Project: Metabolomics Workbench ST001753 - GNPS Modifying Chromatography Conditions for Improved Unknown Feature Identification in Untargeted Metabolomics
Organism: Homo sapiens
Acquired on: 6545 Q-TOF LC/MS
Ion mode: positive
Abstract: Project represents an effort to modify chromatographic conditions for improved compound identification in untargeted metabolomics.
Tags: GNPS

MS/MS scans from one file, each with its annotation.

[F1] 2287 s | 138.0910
42.0333 5 C2H4N+
43.0182 10 C2H3O+
56.0509 5
67.0531 8 C5H7+
77.0371 1
91.0524 2
93.0688 6 C7H9+
94.0630 2
95.0729 13
96.0814 3 C6H10N+
108.0798 8 C7H10N+
120.0780 8
121.0890 61 C8H11N+•
122.0621 4
138.0913 100 C8H12NO+ (precursor)
Interpretation: C8H12NO+; most likely C8H11NO as [M+H]+. No structure assigned. (p = 0.73).
Chance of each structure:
2,4,6-Trimethylpyridine 1-oxide, Cc1cc(C)[n+]([O-])c(C)c1 as [M+H]+ (0.25)
1-hydroxy-2,4,5-trimethylpyridin-1-ium, Cc1cc(C)[n+](O)cc1C as [M]+ (0.13)
1-hydroxy-2,3,6-trimethylpyridin-1-ium, Cc1ccc(C)[n+](O)c1C as [M]+ (0.09)
1-hydroxy-2,3,4-trimethylpyridin-1-ium, Cc1cc[n+](O)c(C)c1C as [M]+ (0.07)
2,3,5-trimethyl-1-oxidopyridin-1-ium, Cc1cc(C)c(C)[n+]([O-])c1 as [M+H]+ (0.04)
something else (0.42)

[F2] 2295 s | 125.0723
42.0330 1
43.0184 28 C2H3O+
81.0691 4
83.0608 21 C4H7N2+
84.0449 100 C4H6NO+
84.0803 2
107.0630 17
108.0623 10
110.0695 12
125.0750 22
Interpretation: Composition C6H9N2O+; not identified further. (p = 0.91)

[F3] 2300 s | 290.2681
56.0479 10
57.0689 13 C4H9+
69.0690 8 C5H9+
88.0754 38 C4H10NO+
88.1008 2
116.0865 8
122.0807 17 C4H12NO3+
169.0778 3
201.1057 4
216.9830 9
230.0213 20
242.2476 93 C15H32NO+
248.2735 3
290.2680 100 C16H36NO3+ (precursor)
Interpretation: Composition C16H36NO3+; not identified further. (p = 0.96).
Chance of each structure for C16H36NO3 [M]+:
dodecyl-hydroxy-bis(2-hydroxyethyl)azanium, CCCCCCCCCCCC[N+](O)(CCO)CCO (0.15)
CCCCCCCCCCCC[N+](CO)(CO)CCO (in silico) (0.04)
something else (0.81)

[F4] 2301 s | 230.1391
42.0331 4 C2H4N+
43.0537 2 C3H7+
57.0694 17 C4H9+
59.0590 6
82.0655 25 C5H8N+
94.0706 1
124.0868 38 C6H10N3+
124.8796 1
131.8604 1
149.0844 13
172.0844 1
189.1082 6
202.2123 1
230.1388 100 C12H16N5+ (precursor)
Interpretation: Composition C12H16N5+; not identified further. Likely class: Diazines. (p = 0.94)

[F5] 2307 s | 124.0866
42.0347 23 C2H4N+
59.0619 4
59.0747 1
65.0385 5 C5H5+
67.0178 2
83.0602 20 C4H7N2+
96.0434 5
107.0594 4 C6H7N2+
107.0727 6
109.0655 4
124.0864 100 C6H10N3+ (precursor)
Interpretation: Composition C6H10N3+; not identified further. (p = 1.00)

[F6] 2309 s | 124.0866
42.0342 68 C2H4N+
43.0286 7
59.0591 1
66.0262 10
66.0590 1
82.0717 11
83.0606 61 C4H7N2+
96.0544 7 C4H6N3+
107.0611 41 C6H7N2+
122.0604 2
124.0861 100 C6H10N3+ (precursor)
Interpretation: Composition C6H10N3+; not identified further. (p = 1.00)

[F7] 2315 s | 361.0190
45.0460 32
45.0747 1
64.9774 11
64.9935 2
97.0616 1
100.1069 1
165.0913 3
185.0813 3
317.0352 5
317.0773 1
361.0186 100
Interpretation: Unknown.

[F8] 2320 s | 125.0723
42.0342 100 C2H4N+
42.0625 2
43.0349 19
55.0533 4 C4H7+
57.0701 3
66.0339 11 C4H4N+
77.0385 20
83.0622 3
84.0446 96 C4H6NO+
84.0622 41
125.0702 27 C6H9N2O+ (precursor)
Interpretation: Composition C6H9N2O+; not identified further. (p = 0.92)

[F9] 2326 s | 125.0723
42.0345 91 C2H4N+
53.0397 13
74.1053 6
81.0508 9
84.0453 100 C4H6NO+
96.0434 13 C5H6NO+
125.0709 28 C6H9N2O+ (precursor)
Interpretation: Composition C6H9N2O+; not identified further. (p = 0.91)

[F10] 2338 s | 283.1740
45.0345 100 C2H5O+
55.0557 2
83.0468 6
87.0439 10 C4H7O2+
89.0601 90 C4H9O2+
133.0877 16
177.0846 16
Interpretation: [M+H]+ of C12H26O7: Hexaethylene glycol, OCCOCCOCCOCCOCCOCCO. Likely class: Organooxygen compounds. (p = 0.96).
Chance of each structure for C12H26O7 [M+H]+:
Hexaethylene glycol, OCCOCCOCCOCCOCCOCCO (0.96)
something else (0.04)

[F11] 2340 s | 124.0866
41.0274 5
42.0343 22 C2H4N+
69.0320 7
79.0527 1
83.0610 70 C4H7N2+
83.1137 2
96.0651 3
107.0597 15 C6H7N2+
124.0869 100 C6H10N3+ (precursor)
Interpretation: Composition C6H10N3+; not identified further. (p = 1.00)

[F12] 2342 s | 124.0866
42.0343 70 C2H4N+
56.0495 16 C3H6N+
56.0719 1
66.0337 6 C4H4N+
67.0558 10
67.0904 1
81.9446 1
83.0606 65 C4H7N2+
83.0947 1
106.0642 2
107.0593 17 C6H7N2+
124.0866 100 C6H10N3+ (precursor)
Interpretation: Composition C6H10N3+; not identified further. (p = 1.00)

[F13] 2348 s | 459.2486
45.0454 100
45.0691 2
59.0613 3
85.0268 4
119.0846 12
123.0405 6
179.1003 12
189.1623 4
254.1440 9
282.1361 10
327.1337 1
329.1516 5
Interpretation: Unassigned.

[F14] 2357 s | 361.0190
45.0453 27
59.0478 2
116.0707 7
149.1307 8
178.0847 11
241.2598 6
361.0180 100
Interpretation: Unassigned.

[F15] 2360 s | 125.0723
41.0393 6 C3H5+
42.0343 78 C2H4N+
43.0291 4
53.0390 20 C4H5+
58.0667 1
77.0394 9
84.0443 100 C4H6NO+
84.0614 21
97.0766 29 C5H9N2+
97.1133 2
125.0695 42 C6H9N2O+ (precursor)
Interpretation: Composition C6H9N2O+; not identified further. (p = 0.91)

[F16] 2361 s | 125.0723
41.0398 79
41.0644 4
42.0344 100 C2H4N+
42.0645 1
56.0493 66 C3H6N+
56.0818 2
67.0540 17 C5H7+
83.0598 33 C4H7N2+
83.0849 2
84.0440 39 C4H6NO+
84.0664 46
84.1012 3
85.0270 9
91.0524 7
125.0704 63 C6H9N2O+ (precursor)
Interpretation: Composition C6H9N2O+; not identified further. (p = 0.90)

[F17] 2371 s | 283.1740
45.0339 100 C2H5O+
45.0594 2
86.0611 8
89.0600 42 C4H9O2+
133.0843 9
177.0889 11
196.1707 3
239.1371 1
Interpretation: [M+H]+ of C12H26O7: Hexaethylene glycol, OCCOCCOCCOCCOCCOCCO. Likely class: Organooxygen compounds. (p = 0.96).
Chance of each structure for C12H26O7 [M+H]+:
Hexaethylene glycol, OCCOCCOCCOCCOCCOCCO (0.96)
something else (0.04)

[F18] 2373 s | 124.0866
42.0344 57 C2H4N+
42.0663 1
43.0172 5
66.0347 5 C4H4N+
82.0295 1
83.0605 61 C4H7N2+
83.0942 1
96.0842 1
104.0491 7
107.0622 6
124.0863 100 C6H10N3+ (precursor)
Interpretation: Composition C6H10N3+; not identified further. (p = 1.00)
